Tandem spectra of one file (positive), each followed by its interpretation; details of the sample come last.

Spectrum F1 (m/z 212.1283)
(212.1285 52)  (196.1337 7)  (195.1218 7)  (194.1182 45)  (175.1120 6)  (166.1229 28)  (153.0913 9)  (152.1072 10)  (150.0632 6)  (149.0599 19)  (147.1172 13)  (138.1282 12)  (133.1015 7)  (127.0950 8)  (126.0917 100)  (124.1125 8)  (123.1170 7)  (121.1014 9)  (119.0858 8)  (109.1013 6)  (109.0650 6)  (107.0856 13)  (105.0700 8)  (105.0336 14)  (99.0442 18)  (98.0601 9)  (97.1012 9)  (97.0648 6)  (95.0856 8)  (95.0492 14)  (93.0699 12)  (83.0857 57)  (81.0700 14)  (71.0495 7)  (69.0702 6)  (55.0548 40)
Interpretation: Fragments: 126.0917 C7H12NO+, 83.0857 C6H11+. Ion formula C11H18NO3+; adduct and structure open. RT 3.1 min.

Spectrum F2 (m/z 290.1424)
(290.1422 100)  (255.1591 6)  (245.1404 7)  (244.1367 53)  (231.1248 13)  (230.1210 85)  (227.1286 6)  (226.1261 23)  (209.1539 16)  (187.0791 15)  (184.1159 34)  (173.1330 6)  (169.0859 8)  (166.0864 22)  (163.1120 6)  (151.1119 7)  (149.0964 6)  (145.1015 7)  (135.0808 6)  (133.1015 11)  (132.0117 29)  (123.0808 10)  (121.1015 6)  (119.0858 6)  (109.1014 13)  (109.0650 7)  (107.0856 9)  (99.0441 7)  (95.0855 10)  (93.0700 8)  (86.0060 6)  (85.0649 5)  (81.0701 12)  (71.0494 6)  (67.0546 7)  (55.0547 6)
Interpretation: Ion formula probably C13H24NO4S+. RT 3.2 min.

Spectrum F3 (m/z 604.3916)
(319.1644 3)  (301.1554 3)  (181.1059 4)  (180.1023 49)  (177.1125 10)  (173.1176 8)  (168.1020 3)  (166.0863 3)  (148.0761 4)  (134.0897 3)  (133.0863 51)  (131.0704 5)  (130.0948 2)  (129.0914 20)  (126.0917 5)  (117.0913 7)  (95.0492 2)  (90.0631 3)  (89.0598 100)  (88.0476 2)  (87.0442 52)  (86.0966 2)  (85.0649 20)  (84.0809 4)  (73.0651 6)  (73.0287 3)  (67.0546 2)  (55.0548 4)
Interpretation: Ion formula C27H58NO13+; adduct and structure open. RT 3.3 min.

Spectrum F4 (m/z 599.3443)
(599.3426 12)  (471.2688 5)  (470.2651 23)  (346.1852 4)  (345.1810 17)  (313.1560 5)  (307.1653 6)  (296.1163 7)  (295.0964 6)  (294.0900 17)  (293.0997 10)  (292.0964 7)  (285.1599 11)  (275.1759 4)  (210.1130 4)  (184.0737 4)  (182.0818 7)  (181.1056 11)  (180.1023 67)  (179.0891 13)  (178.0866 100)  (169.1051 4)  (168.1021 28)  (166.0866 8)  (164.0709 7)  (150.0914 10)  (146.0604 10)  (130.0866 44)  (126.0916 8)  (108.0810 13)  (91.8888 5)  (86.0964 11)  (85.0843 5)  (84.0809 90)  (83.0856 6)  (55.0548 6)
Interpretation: Likely formula C32H46N4O7 ([M+H]+, ion C32H47N4O7+). RT 3.1 min.

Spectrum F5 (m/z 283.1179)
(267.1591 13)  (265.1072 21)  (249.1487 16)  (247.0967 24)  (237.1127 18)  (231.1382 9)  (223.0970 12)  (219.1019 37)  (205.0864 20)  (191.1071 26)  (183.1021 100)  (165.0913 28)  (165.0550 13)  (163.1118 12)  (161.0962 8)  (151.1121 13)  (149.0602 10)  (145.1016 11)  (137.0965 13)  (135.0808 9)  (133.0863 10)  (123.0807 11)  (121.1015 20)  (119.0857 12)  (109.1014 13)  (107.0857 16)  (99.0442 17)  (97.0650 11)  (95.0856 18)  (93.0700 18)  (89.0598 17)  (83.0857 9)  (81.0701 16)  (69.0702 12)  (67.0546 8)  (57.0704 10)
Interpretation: Likely formula C14H18O6 ([M+H]+, ion C14H19O6+). RT 3.6 min.
Possible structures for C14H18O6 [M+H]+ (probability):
CC1CCC2C(=O)C(=O)OC3OC4(C)CCC1C32OO4, p=38%
CC1C(=O)OC2OC3(C)CCC4CC(=O)CC1C42OO3, p=3%
none of these, p=59%

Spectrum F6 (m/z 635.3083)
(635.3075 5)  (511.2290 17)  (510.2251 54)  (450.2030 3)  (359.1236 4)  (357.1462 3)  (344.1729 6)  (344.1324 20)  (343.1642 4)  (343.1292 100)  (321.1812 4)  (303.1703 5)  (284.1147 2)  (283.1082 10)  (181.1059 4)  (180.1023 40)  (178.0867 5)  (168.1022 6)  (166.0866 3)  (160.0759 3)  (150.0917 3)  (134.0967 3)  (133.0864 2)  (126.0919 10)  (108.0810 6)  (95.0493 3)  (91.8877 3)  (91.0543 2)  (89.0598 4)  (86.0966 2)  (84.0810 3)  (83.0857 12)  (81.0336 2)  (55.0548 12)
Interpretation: Assigned ions: 510.2251 C27H32N3O7+, 343.1292 C18H19N2O5+, 180.1023 C10H14NO2+, 126.0919 C7H12NO+, 83.0857 C6H11+, 55.0548 C4H7+. Likely formula C34H42N4O8 ([M+H]+, ion C34H43N4O8+). RT 3.3 min.

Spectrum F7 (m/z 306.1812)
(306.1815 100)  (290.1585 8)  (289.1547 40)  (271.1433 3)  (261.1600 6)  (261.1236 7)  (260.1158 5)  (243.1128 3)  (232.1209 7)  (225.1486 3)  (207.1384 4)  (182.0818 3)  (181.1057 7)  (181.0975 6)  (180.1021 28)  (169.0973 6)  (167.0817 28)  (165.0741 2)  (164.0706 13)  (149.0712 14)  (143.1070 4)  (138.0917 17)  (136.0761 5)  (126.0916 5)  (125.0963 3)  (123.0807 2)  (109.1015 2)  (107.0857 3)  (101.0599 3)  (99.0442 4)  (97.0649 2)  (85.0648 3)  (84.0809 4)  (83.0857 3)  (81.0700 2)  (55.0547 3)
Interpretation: Ion formula C16H24N3O3+; adduct and structure open. RT 2.7 min.

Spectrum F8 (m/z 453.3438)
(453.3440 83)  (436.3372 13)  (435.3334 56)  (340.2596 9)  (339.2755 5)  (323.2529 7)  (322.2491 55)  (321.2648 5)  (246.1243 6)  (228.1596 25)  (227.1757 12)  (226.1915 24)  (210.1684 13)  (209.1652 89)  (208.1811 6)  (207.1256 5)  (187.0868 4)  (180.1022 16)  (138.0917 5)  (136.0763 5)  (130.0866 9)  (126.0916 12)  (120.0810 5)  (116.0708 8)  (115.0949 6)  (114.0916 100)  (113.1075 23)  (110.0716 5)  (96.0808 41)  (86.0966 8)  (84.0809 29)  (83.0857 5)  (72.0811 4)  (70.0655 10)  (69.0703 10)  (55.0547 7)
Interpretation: Peaks explained: 435.3334 C24H43N4O3+, 322.2491 C18H32N3O2+, 209.1652 C12H21N2O+, 114.0916 C6H12NO+, 96.0808 C6H10N+, 84.0809 C5H10N+. Ion formula C24H45N4O4+; adduct and structure open. Likely class: Lactams. RT 2.7 min.

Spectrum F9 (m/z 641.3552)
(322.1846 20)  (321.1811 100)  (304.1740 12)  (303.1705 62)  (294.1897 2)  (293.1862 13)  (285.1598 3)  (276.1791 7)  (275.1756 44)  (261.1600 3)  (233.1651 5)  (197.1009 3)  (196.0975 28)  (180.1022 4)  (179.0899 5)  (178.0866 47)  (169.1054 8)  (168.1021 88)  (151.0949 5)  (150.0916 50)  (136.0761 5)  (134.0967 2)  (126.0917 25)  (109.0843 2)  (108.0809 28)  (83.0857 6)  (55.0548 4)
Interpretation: Ion formula C34H49N4O8+; adduct and structure open. Another ion of the same compound would help confirm this. RT 3.3 min.

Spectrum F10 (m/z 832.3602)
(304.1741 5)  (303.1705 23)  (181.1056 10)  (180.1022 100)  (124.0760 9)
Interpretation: Unassigned. RT 3.2 min.

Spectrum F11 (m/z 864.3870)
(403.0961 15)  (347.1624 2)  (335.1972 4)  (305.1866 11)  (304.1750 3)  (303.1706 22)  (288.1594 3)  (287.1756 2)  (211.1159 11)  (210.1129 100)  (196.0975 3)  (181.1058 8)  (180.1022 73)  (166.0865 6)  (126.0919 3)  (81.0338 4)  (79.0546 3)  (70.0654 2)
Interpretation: Not annotated. RT 3.2 min.

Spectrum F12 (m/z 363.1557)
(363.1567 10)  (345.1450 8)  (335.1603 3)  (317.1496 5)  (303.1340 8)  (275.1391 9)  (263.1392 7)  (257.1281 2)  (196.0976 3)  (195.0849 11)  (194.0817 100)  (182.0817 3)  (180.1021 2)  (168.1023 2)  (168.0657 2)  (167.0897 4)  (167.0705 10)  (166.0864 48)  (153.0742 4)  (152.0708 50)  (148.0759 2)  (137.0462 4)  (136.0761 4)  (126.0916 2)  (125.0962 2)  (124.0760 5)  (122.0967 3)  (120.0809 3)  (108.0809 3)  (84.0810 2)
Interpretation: Peaks explained: 194.0817 C10H12NO3+, 166.0864 C9H12NO2+, 152.0708 C8H10NO2+. Ion formula probably C18H23N2O6+. RT 2.7 min.

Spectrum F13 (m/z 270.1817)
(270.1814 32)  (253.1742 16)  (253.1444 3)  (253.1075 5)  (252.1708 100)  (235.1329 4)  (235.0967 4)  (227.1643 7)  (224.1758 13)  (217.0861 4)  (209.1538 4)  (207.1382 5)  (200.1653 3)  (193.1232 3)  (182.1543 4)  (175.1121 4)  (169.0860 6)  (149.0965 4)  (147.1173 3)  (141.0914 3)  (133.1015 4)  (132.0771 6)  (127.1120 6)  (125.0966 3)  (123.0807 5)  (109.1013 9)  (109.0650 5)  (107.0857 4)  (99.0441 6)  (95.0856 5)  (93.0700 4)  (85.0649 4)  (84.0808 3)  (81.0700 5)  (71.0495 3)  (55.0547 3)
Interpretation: Peaks explained: 252.1708 C13H22N3O2+, 224.1758 C12H22N3O+, 169.0860 C9H13O3+, 132.0771 C4H10N3O2+, 127.1120 C8H15O+, 109.1013 C8H13+. Likely formula C13H23N3O3 ([M+H]+, ion C13H24N3O3+). RT 2.8 min.

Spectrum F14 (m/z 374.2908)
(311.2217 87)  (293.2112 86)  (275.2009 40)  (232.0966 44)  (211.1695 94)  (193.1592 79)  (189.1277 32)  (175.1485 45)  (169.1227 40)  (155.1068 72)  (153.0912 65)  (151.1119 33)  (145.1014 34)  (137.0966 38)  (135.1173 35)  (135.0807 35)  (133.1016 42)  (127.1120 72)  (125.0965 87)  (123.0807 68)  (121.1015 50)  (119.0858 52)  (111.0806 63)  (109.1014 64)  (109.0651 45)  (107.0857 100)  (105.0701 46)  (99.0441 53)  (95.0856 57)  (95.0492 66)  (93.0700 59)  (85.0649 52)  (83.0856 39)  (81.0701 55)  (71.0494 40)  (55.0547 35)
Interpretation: Peaks explained: 311.2217 C18H31O4+, 211.1695 C13H23O2+, 125.0965 C8H13O+, 107.0857 C8H11+. Ion formula probably C20H40NO5+. RT 3.6 min.

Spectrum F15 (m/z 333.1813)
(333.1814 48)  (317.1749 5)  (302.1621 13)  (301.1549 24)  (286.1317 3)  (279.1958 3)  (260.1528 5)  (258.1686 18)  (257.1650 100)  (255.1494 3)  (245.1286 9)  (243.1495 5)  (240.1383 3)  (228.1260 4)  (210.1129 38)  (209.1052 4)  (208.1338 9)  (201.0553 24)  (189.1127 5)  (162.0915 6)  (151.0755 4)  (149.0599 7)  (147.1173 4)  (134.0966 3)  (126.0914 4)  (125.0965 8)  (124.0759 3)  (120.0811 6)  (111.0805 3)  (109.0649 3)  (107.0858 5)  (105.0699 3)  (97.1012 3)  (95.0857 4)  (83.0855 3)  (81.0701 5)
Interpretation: Likely formula C18H24N2O4 ([M+H]+, ion C18H25N2O4+). RT 3.5 min.

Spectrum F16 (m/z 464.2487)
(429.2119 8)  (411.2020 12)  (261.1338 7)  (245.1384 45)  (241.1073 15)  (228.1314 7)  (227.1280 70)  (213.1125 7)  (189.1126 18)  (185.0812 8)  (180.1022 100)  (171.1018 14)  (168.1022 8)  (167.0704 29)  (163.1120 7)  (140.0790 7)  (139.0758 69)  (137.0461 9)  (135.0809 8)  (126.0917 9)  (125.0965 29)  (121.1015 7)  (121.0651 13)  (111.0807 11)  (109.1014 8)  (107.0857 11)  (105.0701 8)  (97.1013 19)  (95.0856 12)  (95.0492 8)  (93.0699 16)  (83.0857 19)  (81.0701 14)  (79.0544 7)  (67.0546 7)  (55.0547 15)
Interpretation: Peaks explained: 227.1280 C12H19O4+, 180.1022 C10H14NO2+, 139.0758 C8H11O2+. Ion formula C21H38NO10+; adduct and structure open. RT 3.6 min.

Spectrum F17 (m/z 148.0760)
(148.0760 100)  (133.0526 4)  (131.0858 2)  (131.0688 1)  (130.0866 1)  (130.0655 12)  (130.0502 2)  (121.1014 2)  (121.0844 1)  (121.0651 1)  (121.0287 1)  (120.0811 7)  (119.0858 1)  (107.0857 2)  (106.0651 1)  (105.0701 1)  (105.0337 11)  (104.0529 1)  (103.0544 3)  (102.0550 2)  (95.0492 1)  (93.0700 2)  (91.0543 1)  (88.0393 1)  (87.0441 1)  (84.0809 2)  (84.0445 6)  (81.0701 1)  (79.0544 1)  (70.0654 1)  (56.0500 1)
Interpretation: Ion formula C9H10NO+; adduct and structure open. RT 3.0 min.

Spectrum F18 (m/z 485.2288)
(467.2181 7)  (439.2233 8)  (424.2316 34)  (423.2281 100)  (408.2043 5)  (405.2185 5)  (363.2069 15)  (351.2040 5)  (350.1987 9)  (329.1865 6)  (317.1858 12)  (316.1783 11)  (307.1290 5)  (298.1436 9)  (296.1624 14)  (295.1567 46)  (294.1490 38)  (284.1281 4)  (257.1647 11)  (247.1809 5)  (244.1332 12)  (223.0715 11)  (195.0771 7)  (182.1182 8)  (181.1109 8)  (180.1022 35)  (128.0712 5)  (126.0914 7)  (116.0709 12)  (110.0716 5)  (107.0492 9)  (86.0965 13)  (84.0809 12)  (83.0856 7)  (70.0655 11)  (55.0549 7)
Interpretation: Fragment formulas: 423.2281 C25H31N2O4+, 363.2069 C23H27N2O2+, 294.1490 C19H20NO2+, 180.1022 C10H14NO2+, 86.0965 C5H12N+, 84.0809 C5H10N+. Level 4: C26H33N2O7+. RT 2.6 min.

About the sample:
Organism: Homo sapiens
Acquired on: Q Exactive
Study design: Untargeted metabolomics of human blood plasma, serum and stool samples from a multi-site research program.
Study: U19 BEAM-Wake Forest Metabolomic Samples
